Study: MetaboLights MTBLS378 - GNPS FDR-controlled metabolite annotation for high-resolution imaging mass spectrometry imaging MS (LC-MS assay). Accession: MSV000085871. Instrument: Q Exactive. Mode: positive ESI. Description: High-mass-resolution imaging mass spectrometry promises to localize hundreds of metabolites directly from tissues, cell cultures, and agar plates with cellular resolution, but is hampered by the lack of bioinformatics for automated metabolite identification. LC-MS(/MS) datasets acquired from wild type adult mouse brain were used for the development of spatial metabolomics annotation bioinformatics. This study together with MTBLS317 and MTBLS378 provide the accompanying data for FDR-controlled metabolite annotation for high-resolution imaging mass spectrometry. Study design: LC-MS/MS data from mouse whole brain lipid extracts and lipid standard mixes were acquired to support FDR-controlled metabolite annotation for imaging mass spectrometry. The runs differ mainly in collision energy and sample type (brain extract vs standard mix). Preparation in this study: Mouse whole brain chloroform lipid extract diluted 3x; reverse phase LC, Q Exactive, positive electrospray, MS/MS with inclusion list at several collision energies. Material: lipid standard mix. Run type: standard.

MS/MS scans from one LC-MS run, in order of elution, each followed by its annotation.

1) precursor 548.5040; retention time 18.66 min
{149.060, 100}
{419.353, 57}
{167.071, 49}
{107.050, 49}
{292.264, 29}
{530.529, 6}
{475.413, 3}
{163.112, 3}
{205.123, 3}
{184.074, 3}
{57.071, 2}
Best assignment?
Main product ions: 419.353 C27H47O3+, 167.071 C9H11O3+, 149.060 C9H9O2+, 107.050 C7H7O+. Ion formula C35H66NO3+; adduct and structure open. Confidence 0.99.

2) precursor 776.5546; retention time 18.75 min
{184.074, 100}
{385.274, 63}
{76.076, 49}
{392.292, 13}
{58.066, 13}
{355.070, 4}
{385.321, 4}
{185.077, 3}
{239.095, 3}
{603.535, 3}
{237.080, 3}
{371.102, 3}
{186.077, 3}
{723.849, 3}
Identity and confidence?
Main product ions: 392.292 C20H43NO4P+, 385.274 C25H37O3+, 76.076 C3H10NO+, 58.066 C3H8N+. Ion formula C45H79NO7P+; adduct and structure open. Confidence 1.00.

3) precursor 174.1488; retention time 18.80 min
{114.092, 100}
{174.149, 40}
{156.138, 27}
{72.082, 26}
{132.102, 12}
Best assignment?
Fragments: 156.138 C9H18NO+, 114.092 C6H12NO+, 72.082 C4H10N+. Ion C9H20NO2+, likely [M+H]+ of C9H19NO2; structure open. Confidence 0.97.
Candidates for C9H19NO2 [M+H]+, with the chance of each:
  CC(=O)CC(C)NC(C)(C)CO (in silico) (0.14)
  none of these (0.86)

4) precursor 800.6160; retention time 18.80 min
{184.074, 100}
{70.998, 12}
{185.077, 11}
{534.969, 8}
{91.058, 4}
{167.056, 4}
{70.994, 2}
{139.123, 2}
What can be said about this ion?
Ion formula C45H87NO8P+; adduct and structure open. Likely class: Glycerophospholipids. Confidence 1.00.

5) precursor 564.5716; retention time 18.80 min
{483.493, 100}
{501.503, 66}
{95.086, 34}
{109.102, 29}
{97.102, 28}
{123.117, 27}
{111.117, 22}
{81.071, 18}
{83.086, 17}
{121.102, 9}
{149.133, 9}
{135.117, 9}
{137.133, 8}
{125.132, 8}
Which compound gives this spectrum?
Ion formula probably C37H74NO2+. Confidence 0.84.
